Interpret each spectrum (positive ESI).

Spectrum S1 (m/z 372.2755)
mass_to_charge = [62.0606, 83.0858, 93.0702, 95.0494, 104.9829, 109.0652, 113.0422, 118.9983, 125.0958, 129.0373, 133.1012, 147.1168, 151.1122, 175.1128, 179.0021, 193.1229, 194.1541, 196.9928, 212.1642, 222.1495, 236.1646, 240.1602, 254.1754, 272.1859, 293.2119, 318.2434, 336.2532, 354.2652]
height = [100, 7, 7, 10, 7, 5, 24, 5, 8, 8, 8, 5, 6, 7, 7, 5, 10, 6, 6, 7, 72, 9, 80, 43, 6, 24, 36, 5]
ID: Likely formula C20H37NO5 ([M+H]+, ion C20H38NO5+). (p = 0.93). RT 480 s.
Peaks:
- 62.0606: C2H8NO+
- 83.0858: C6H11+
- 93.0702: C7H9+
- 95.0494: C6H7O+
- 104.9829: C2HO5+
- 109.0652: C7H9O+
- 118.9983: C3H3O5+
- 125.0958: C8H13O+
- 133.1012: C10H13+
- 147.1168: C11H15+
- 151.1122: C10H15O+
- 175.1128: C12H15O+ (C8H23NO4 lost)
- 193.1229: C12H17O2+ (C8H21NO3 lost)
- 194.1541: C12H20NO+ (C8H18O4 lost)
- 212.1642: C12H22NO2+ (C8H16O3 lost)
- 240.1602: C13H22NO3+ (C7H16O2 lost)
- 254.1754: C14H24NO3+ (C6H14O2 lost)
- 272.1859: C14H26NO4+ (C6H12O lost)
- 293.2119: C18H29O3+ (C2H9NO2 lost)
- 318.2434: C20H32NO2+ (3 H2O lost)
- 336.2532: C20H34NO3+ (2 H2O lost)
- 354.2652: C20H36NO4+ (H2O lost)

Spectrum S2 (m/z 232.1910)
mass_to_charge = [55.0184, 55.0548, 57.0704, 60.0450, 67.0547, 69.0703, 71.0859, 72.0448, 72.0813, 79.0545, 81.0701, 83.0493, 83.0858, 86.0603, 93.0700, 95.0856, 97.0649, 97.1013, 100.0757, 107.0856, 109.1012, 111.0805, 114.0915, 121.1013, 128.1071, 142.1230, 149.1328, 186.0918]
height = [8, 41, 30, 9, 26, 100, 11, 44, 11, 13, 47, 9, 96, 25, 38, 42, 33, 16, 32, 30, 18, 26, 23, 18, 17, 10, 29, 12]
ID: Ion formula C12H26NO3+; adduct and structure open. (p = 0.91). RT 489 s.
Peaks:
- 55.0184: C3H3O+ (C9H23NO2 lost)
- 55.0548: C4H7+ (C8H19NO3 lost)
- 57.0704: C4H9+ (C8H17NO3 lost)
- 60.0450: C2H6NO+ (C10H20O2 lost)
- 67.0547: C5H7+ (C7H19NO3 lost)
- 69.0703: C5H9+ (C7H17NO3 lost)
- 71.0859: C5H11+ (C7H15NO3 lost)
- 72.0448: C3H6NO+ (C9H20O2 lost)
- 72.0813: C4H10N+ (C8H16O3 lost)
- 79.0545: C6H7+ (C6H19NO3 lost)
- 81.0701: C6H9+ (C6H17NO3 lost)
- 83.0493: C5H7O+ (C7H19NO2 lost)
- 83.0858: C6H11+ (C6H15NO3 lost)
- 86.0603: C4H8NO+ (C8H18O2 lost)
- 93.0700: C7H9+ (C5H17NO3 lost)
- 95.0856: C7H11+ (C5H15NO3 lost)
- 97.0649: C6H9O+ (C6H17NO2 lost)
- 97.1013: C7H13+ (C5H13NO3 lost)
- 100.0757: C5H10NO+ (C7H16O2 lost)
- 107.0856: C8H11+ (C4H15NO3 lost)
- 109.1012: C8H13+ (C4H13NO3 lost)
- 111.0805: C7H11O+ (C5H15NO2 lost)
- 114.0915: C6H12NO+ (C6H14O2 lost)
- 121.1013: C9H13+ (C3H13NO3 lost)
- 128.1071: C7H14NO+ (C5H12O2 lost)
- 142.1230: C8H16NO+ (C4H10O2 lost)
- 149.1328: C11H17+ (CH9NO3 lost)

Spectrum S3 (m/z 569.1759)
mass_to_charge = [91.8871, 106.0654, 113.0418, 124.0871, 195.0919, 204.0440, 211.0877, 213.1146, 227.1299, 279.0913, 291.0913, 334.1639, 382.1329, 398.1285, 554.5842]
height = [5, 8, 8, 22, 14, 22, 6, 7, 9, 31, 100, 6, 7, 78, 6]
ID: Likely formula C25H28N8O4S2 ([M+H]+, ion C25H29N8O4S2+). (p = 0.93). RT 422 s.
Peaks:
- 106.0654: C7H8N+
- 113.0418: C6H9S+
- 124.0871: C6H10N3+
- 213.1146: C12H13N4+
- 227.1299: C13H15N4+
- 398.1285: C19H20N5O3S+ (C6H9N3OS lost)
Chance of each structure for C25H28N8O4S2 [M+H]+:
- Cc1cc(C)nc(NS(=O)(=O)c2ccc(NCNc3ccc(S(=O)(=O)Nc4nc(C)cc(C)n4)cc3)cc2)n1 (in silico), p=19%
- Cc1cc(NS(=O)(=O)c2ccc(NCNc3ccc(S(=O)(=O)Nc4cc(C)nc(C)n4)cc3)cc2)nc(C)n1 (in silico), p=3%
- other, p=78%

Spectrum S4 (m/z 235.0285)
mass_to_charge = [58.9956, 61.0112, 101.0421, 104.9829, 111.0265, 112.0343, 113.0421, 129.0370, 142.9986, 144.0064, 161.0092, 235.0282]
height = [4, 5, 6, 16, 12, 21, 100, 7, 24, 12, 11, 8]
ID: Ion formula C9H15OS3+; adduct and structure open. (p = 0.94). RT 452 s.
Peaks:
- 58.9956: C2H3S+ (C7H12OS2 lost)
- 61.0112: C2H5S+ (C7H10OS2 lost)
- 101.0421: C5H9S+ (C4H6OS2 lost)
- 104.9829: C3H5S2+ (C6H10OS lost)
- 111.0265: C6H7S+ (C3H8OS2 lost)
- 113.0421: C6H9S+ (C3H6OS2 lost)
- 129.0370: C6H9OS+ (C3H6S2 lost)
- 142.9986: C6H7S2+ (C3H8OS lost)
- 161.0092: C6H9OS2+ (C3H6S lost)
- 235.0282: C9H15OS3+ (precursor)
Chance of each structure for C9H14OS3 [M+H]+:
- Ajoene, C=CCSSC=CC[S+]([O-])CC=C, p=30%
- other, p=70%

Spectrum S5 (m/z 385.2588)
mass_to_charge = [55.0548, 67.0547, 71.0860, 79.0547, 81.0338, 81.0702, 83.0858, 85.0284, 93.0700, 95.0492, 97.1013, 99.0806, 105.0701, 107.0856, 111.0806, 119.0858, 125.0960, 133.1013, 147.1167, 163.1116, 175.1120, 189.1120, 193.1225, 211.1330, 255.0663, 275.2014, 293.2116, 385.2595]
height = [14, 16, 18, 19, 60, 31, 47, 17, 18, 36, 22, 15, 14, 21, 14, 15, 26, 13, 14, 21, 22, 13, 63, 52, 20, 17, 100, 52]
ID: Ion formula C21H37O6+; adduct and structure open. (p = 0.98). RT 481 s.
Peaks:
- 55.0548: C4H7+
- 67.0547: C5H7+
- 71.0860: C5H11+
- 79.0547: C6H7+
- 81.0338: C5H5O+
- 81.0702: C6H9+
- 83.0858: C6H11+
- 85.0284: C4H5O2+
- 93.0700: C7H9+
- 95.0492: C6H7O+
- 97.1013: C7H13+
- 99.0806: C6H11O+
- 105.0701: C8H9+
- 107.0856: C8H11+
- 111.0806: C7H11O+
- 119.0858: C9H11+
- 125.0960: C8H13O+
- 133.1013: C10H13+
- 147.1167: C11H15+
- 163.1116: C11H15O+
- 175.1120: C12H15O+
- 189.1120: C9H17O4+ (C12H20O2 lost)
- 193.1225: C12H17O2+ (C9H20O4 lost)
- 211.1330: C12H19O3+ (C9H18O3 lost)
- 275.2014: C18H27O2+ (C3H10O4 lost)
- 293.2116: C18H29O3+ (C3H8O3 lost)
- 385.2595: C21H37O6+ (precursor)

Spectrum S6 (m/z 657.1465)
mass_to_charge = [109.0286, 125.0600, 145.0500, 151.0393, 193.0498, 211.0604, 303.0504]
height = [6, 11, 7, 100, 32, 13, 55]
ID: Ion formula C31H29O16+; adduct and structure open. Likely class: Flavonoids. (p = 0.97). RT 449 s.
Peaks:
- 109.0286: C6H5O2+
- 125.0600: C7H9O2+
- 145.0500: C6H9O4+
- 151.0393: C8H7O3+
- 193.0498: C10H9O4+
- 211.0604: C10H11O5+
- 303.0504: C15H11O7+

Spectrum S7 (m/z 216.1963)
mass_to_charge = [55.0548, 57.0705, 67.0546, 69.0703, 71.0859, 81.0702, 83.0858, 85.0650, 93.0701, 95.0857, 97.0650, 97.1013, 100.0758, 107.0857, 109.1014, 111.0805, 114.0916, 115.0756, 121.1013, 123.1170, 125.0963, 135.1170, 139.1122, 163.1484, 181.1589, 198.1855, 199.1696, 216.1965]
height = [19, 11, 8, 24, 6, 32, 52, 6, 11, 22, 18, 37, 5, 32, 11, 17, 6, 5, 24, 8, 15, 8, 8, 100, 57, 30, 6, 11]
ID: Ion formula C12H26NO2+; adduct and structure open. (p = 1.00). RT 445 s.
Peaks:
- 55.0548: C4H7+ (C8H19NO2 lost)
- 57.0705: C4H9+ (C8H17NO2 lost)
- 67.0546: C5H7+ (C7H19NO2 lost)
- 69.0703: C5H9+ (C7H17NO2 lost)
- 71.0859: C5H11+ (C7H15NO2 lost)
- 81.0702: C6H9+ (C6H17NO2 lost)
- 83.0858: C6H11+ (C6H15NO2 lost)
- 85.0650: C5H9O+ (C7H17NO lost)
- 93.0701: C7H9+ (C5H17NO2 lost)
- 95.0857: C7H11+ (C5H15NO2 lost)
- 97.0650: C6H9O+ (C6H17NO lost)
- 97.1013: C7H13+ (C5H13NO2 lost)
- 100.0758: C5H10NO+ (C7H16O lost)
- 107.0857: C8H11+ (C4H15NO2 lost)
- 109.1014: C8H13+ (C4H13NO2 lost)
- 111.0805: C7H11O+ (C5H15NO lost)
- 114.0916: C6H12NO+ (C6H14O lost)
- 115.0756: C6H11O2+ (C6H15N lost)
- 121.1013: C9H13+ (C3H13NO2 lost)
- 123.1170: C9H15+ (C3H11NO2 lost)
- 135.1170: C10H15+ (C2H11NO2 lost)
- 139.1122: C9H15O+ (C3H11NO lost)
- 163.1484: C12H19+ (2 H2O + NH3 lost)
- 181.1589: C12H21O+ (H2O + NH3 lost)
- 198.1855: C12H24NO+ (H2O lost)
- 199.1696: C12H23O2+ (NH3 lost)
- 216.1965: C12H26NO2+ (precursor)

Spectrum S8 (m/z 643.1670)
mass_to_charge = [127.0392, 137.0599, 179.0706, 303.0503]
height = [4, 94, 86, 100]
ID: Ion formula C31H31O15+; adduct and structure open. (p = 0.97). RT 473 s.
Peaks:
- 127.0392: C6H7O3+
- 137.0599: C8H9O2+
- 179.0706: C10H11O3+
- 303.0503: C15H11O7+

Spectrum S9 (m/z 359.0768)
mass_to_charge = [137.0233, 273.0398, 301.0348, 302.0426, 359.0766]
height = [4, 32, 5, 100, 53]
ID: Likely formula C18H14O8 ([M+H]+, ion C18H15O8+). (p = 0.99). RT 454 s.
Peaks:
- 137.0233: C7H5O3+
- 273.0398: C14H9O6+ (C4H6O2 lost)
- 301.0348: C15H9O7+ (C3H6O lost)
- 302.0426: C15H10O7+•
- 359.0766: C18H15O8+ (precursor)
Chance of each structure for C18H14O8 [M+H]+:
- COc1c(O)cc2oc(-c3ccc(O)cc3)c(OC(C)=O)c(=O)c2c1O, p=6%
- COc1c(-c2ccc(OC(C)=O)c(O)c2)oc2cc(O)cc(O)c2c1=O (in silico), p=4%
- COc1c(-c2ccc(O)c(O)c2)oc2cc(OC(C)=O)cc(O)c2c1=O (in silico), p=3%
- COc1c(-c2ccc(O)c(OC(C)=O)c2)oc2cc(O)cc(O)c2c1=O (in silico), p=3%
- other, p=84%

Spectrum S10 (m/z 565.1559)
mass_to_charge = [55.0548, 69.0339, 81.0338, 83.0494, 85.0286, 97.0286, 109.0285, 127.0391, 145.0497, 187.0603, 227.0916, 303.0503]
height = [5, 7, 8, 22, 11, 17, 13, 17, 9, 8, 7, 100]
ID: Ion formula C26H29O14+; adduct and structure open. Likely class: Flavonoids. (p = 1.00). RT 429 s.
Peaks:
- 55.0548: C4H7+
- 69.0339: C4H5O+
- 81.0338: C5H5O+
- 83.0494: C5H7O+
- 85.0286: C4H5O2+
- 97.0286: C5H5O2+
- 109.0285: C6H5O2+
- 127.0391: C6H7O3+
- 145.0497: C6H9O4+
- 187.0603: C8H11O5+
- 227.0916: C11H15O5+
- 303.0503: C15H11O7+

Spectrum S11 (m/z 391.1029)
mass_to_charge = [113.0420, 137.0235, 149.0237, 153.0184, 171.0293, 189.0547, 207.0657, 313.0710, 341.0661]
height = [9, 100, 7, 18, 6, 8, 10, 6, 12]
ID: Likely formula C19H18O9 ([M+H]+, ion C19H19O9+). (p = 0.91). RT 412 s.
Peaks:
- 137.0235: C7H5O3+
- 149.0237: C8H5O3+
- 153.0184: C7H5O4+
- 171.0293: C7H7O5+
- 189.0547: C11H9O3+
- 207.0657: C11H11O4+ (C8H8O5 lost)
- 313.0710: C17H13O6+ (C2H6O3 lost)
- 341.0661: C18H13O7+ (CH6O2 lost)
Chance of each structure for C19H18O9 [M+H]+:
- COC1(c2ccc(O)c(O)c2)Oc2cc(O)cc(O)c2C(=O)C1(O)CC(C)=O (in silico), p=12%
- other, p=88%

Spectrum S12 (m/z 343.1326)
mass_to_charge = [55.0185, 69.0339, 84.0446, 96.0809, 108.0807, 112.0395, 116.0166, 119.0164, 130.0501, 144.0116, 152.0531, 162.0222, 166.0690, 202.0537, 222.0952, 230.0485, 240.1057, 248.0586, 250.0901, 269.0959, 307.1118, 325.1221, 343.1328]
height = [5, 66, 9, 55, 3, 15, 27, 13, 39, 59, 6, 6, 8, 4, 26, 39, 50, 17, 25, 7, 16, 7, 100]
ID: Tentative composition C15H23N2O5S+. (p = 0.89). RT 433 s.
Peaks:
- 55.0185: C3H3O+
- 69.0339: C4H5O+
- 84.0446: C4H6NO+
- 96.0809: C6H10N+
- 108.0807: C7H10N+
- 112.0395: C5H6NO2+
- 116.0166: C4H6NOS+
- 119.0164: C4H7O2S+
- 130.0501: C5H8NO3+
- 144.0116: C5H6NO2S+ (C10H17NO3 lost)
- 152.0531: C8H10NS+ (C7H13NO5 lost)
- 162.0222: C5H8NO3S+ (C10H15NO2 lost)
- 166.0690: C9H12NS+ (C6H11NO5 lost)
- 202.0537: C8H12NO3S+ (C7H11NO2 lost)
- 222.0952: C12H16NOS+ (C3H7NO4 lost)
- 230.0485: C9H12NO4S+ (C6H11NO lost)
- 240.1057: C12H18NO2S+ (C3H5NO3 lost)
- 248.0586: C9H14NO5S+ (C6H9N lost)
- 250.0901: C13H16NO2S+ (C2H7NO3 lost)
- 269.0959: C12H17N2O3S+ (C3H6O2 lost)
- 307.1118: C15H19N2O3S+ (2 H2O lost)
- 325.1221: C15H21N2O4S+ (H2O lost)
- 343.1328: C15H23N2O5S+ (precursor)

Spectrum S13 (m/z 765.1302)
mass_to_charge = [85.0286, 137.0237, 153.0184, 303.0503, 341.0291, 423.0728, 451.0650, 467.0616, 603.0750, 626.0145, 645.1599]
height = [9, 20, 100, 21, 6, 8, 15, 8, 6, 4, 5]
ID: Ion formula C36H29O19+; adduct and structure open. Likely class: Flavonoids. (p = 0.96). RT 466 s.
Peaks:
- 85.0286: C4H5O2+
- 137.0237: C7H5O3+
- 153.0184: C7H5O4+
- 303.0503: C15H11O7+
- 341.0291: C17H9O8+
- 423.0728: C22H15O9+
- 451.0650: C23H15O10+
- 467.0616: C23H15O11+
Chance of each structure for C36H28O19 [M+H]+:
- O=C1c2c(O)cc(O)cc2OC2(c3ccc(O)c(O)c3)OC12c1c(O)cc(O)c2c(=O)c(OC3OC(CO)C(O)C(O)C3O)c(-c3ccc(O)c(O)c3)oc12 (in silico), p=12%
- O=C1c2c(O)cc(OC3OC(CO)C(O)C(O)C3O)cc2OC2(c3ccc(O)c(O)c3)OC12c1c(O)cc(O)c2c(=O)c(O)c(-c3ccc(O)c(O)c3)oc12 (in silico), p=5%
- O=C1c2c(O)cc(O)cc2OC2(c3ccc(O)c(O)c3)OC12c1c(O)cc(O)c2c(=O)c(O)c(-c3ccc(OC4OC(CO)C(O)C(O)C4O)c(O)c3)oc12, p=4%
- other, p=79%

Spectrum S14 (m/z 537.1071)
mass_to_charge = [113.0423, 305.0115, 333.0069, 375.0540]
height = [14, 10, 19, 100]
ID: Best formula C24H24O12S as [M+H]+; not identified further. RT 449 s.
Peaks:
- 113.0423: C6H9S+
- 305.0115: C14H9O6S+
- 333.0069: C15H9O7S+
- 375.0540: C18H15O7S+ (C6H10O5 lost)

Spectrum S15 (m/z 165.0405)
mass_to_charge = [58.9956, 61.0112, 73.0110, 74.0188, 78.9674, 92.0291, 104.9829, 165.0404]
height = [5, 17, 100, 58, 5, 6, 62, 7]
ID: Likely formula C6H12OS2 ([M+H]+, ion C6H13OS2+). (p = 0.96). RT 409 s.
Peaks:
- 58.9956: C2H3S+ (C4H10OS lost)
- 61.0112: C2H5S+ (C4H8OS lost)
- 73.0110: C3H5S+ (C3H8OS lost)
- 78.9674: CH3S2+ (C5H10O lost)
- 104.9829: C3H5S2+ (C3H8O lost)
- 165.0404: C6H13OS2+ (precursor)
Chance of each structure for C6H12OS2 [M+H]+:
- Allicin + 2H, CC=CS[S+]([O-])CCC, p=13%
- C=CCS(=S)OCCC, p=9%
- other, p=78%

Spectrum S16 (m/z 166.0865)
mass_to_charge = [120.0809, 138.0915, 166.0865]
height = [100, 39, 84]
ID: Ion formula C9H12NO2+; adduct and structure open. Likely class: Carboxylic acids and derivatives. (p = 1.00). RT 403 s.
Peaks:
- 120.0809: C8H10N+ (CH2O2 lost)
- 138.0915: C8H12NO+ (CO lost)
- 166.0865: C9H12NO2+ (precursor)

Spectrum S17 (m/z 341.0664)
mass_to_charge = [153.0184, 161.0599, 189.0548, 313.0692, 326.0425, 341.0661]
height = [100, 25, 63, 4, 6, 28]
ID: Ion formula C18H13O7+; adduct and structure open. (p = 1.00). RT 412 s.
Peaks:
- 153.0184: C7H5O4+ (C11H8O3 lost)
- 161.0599: C10H9O2+ (C8H4O5 lost)
- 189.0548: C11H9O3+ (C7H4O4 lost)
- 341.0661: C18H13O7+ (precursor)

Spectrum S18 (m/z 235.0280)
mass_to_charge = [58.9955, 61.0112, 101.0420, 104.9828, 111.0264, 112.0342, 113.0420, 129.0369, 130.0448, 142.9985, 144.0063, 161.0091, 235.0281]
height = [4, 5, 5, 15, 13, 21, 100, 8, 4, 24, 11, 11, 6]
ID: Ion formula C9H15OS3+; adduct and structure open. (p = 0.94). RT 492 s.
Peaks:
- 58.9955: C2H3S+ (C7H12OS2 lost)
- 61.0112: C2H5S+ (C7H10OS2 lost)
- 101.0420: C5H9S+ (C4H6OS2 lost)
- 104.9828: C3H5S2+ (C6H10OS lost)
- 111.0264: C6H7S+ (C3H8OS2 lost)
- 113.0420: C6H9S+ (C3H6OS2 lost)
- 129.0369: C6H9OS+ (C3H6S2 lost)
- 142.9985: C6H7S2+ (C3H8OS lost)
- 161.0091: C6H9OS2+ (C3H6S lost)
- 235.0281: C9H15OS3+ (precursor)
Chance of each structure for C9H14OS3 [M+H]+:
- Ajoene, C=CCSSC=CC[S+]([O-])CC=C, p=30%
- other, p=70%

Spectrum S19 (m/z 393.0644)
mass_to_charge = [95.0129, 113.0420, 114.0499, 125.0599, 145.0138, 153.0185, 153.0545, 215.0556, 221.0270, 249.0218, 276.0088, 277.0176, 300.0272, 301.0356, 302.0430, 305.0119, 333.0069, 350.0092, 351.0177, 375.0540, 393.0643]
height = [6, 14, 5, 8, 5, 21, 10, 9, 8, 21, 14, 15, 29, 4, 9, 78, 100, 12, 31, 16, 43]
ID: The ion is best explained as C18H17O8S+. RT 453 s.
Peaks:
- 95.0129: C5H3O2+
- 113.0420: C6H9S+
- 125.0599: C7H9O2+
- 145.0138: C5H5O5+
- 153.0185: C7H5O4+
- 153.0545: C8H9O3+
- 215.0556: C9H11O6+ (C9H6O2S lost)
- 221.0270: C11H9O3S+ (C7H8O5 lost)
- 249.0218: C12H9O4S+ (C6H8O4 lost)
- 276.0088: C13H8O5S+•
- 277.0176: C13H9O5S+ (C5H8O3 lost)
- 300.0272: C15H8O7+•
- 301.0356: C15H9O7+ (C3H8OS lost)
- 305.0119: C14H9O6S+ (C4H8O2 lost)
- 333.0069: C15H9O7S+ (C3H8O lost)
- 350.0092: C15H10O8S+•
- 351.0177: C15H11O8S+ (C3H6 lost)
- 375.0540: C18H15O7S+ (H2O lost)
- 393.0643: C18H17O8S+ (precursor)

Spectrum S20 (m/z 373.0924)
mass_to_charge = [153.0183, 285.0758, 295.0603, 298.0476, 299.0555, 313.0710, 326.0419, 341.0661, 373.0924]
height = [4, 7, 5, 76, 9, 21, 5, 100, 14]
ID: Likely formula C19H16O8 ([M+H]+, ion C19H17O8+). (p = 0.82). RT 434 s.
Peaks:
- 153.0183: C7H5O4+
- 285.0758: C16H13O5+ (C3H4O3 lost)
- 295.0603: C17H11O5+ (C2H6O3 lost)
- 298.0476: C16H10O6+•
- 299.0555: C16H11O6+ (C3H6O2 lost)
- 313.0710: C17H13O6+ (C2H4O2 lost)
- 341.0661: C18H13O7+ (CH4O lost)
- 373.0924: C19H17O8+ (precursor)

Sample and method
Instrument: Q Exactive
Sample: material: Onions; method: reverse phase C18, positive ESI, Q Exactive; extract: methanol-water 1:1
Study: Burger ingredients common human diet
